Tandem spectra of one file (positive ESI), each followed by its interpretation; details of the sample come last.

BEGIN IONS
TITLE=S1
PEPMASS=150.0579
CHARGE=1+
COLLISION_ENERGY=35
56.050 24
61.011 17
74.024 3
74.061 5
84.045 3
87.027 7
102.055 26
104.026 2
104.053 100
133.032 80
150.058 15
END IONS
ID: Level 2: Methionine | C5H11NO2S | [M+H]+ | CSCCC(N)C(=O)O. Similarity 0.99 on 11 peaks. tR 5.0 min.
Assigned peaks: 150.058 precursor; 133.032 C5H9O2S+ loss of NH3; 104.053 C4H10NS+ loss of CH2O2; 102.055 C4H8NO2+ loss of CH4S; 87.027 C4H7S+ loss of CH5NO2; 84.045 C4H6NO+ loss of CH6OS; 74.061 C3H8NO+ loss of C2H4OS; 74.024 C2H4NO2+ loss of C3H8S; 61.011 C2H5S+ loss of C3H7NO2; 56.050 C3H6N+ loss of C2H6O2S

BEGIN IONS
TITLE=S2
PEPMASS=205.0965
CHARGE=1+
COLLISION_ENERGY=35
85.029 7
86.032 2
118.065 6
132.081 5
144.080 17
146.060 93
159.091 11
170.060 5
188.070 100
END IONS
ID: Neutral formula C11H12N2O2 ([M+H]+); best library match Tryptophan, SMILES NC(Cc1c[nH]c2ccccc12)C(=O)O. The spectrum does not separate it from O=C(O)CNCc1c[nH]c2ccccc12. Compound class: Organoheterocyclic compounds / Indoles and derivatives. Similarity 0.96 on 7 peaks. tR 5.2 min.
Assigned peaks: 188.070 C11H10NO2+ loss of NH3; 170.060 C11H8NO+ loss of H2O + NH3; 159.091 C10H11N2+ loss of CH2O2; 146.060 C9H8NO+ loss of C2H5NO; 144.080 C10H10N+ loss of CH3NO2; 132.081 C9H10N+ loss of C2H3NO2; 118.065 C8H8N+ loss of C3H5NO2

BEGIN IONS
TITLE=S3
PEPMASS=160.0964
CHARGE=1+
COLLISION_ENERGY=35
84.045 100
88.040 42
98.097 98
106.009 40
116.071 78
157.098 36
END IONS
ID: Ion formula C7H14NO3+; adduct and structure open. (p = 0.98). tR 5.5 min.
Assigned peaks: 116.071 C5H10NO2+ loss of C2H4O; 98.097 C6H12N+ loss of CH2O3; 84.045 C4H6NO+ loss of C3H8O2

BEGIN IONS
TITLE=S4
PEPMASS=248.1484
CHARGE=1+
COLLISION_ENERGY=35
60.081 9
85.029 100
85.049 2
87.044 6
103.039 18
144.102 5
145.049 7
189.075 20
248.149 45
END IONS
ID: C11H21NO5, seen as [M+H]+: CAR 4:0;O. The places of the oxygens and of any double bond are not determined. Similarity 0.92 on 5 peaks. tR 5.1 min.
Assigned peaks: 248.149 precursor; 189.075 C8H13O5+ loss of C3H9N; 144.102 C7H14NO2+; 103.039 C4H7O3+; 85.029 C4H5O2+; 60.081 C3H10N+

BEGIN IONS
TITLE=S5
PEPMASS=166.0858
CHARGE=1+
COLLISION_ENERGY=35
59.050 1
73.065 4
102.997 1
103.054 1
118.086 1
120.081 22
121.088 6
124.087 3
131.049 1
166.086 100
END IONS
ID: Likely formula C9H11NO2 ([M+H]+, ion C9H12NO2+). (p = 0.94). tR 5.3 min.
Ranked candidates: 0.24 2-(4-aminophenyl)propanoic acid, CC(C(=O)O)c1ccc(N)cc1 as [M+H]+; 0.14 Phenylalanine, NC(Cc1ccccc1)C(=O)O as [M+H]+; 0.04 Cinnamic acid, O=C(O)C=Cc1ccccc1 as [M+NH4]+; 0.58 something else
Assigned peaks: 166.086 precursor; 121.088 C8H11N+•; 120.081 C8H10N+ loss of CH2O2; 103.054 C8H7+ loss of CH5NO2; 73.065 C4H9O+ loss of C5H3NO

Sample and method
Sample origin: Mus musculus
Acquired on: Thermo Q Exactive Orbitrap
Health: normal pregnancy (euglycemic)
Treatment: 13C-glucose infusion of dam for 3 hours
Material: fetal brain
Genotype: wild type dam
Time: embryonic day 15
Data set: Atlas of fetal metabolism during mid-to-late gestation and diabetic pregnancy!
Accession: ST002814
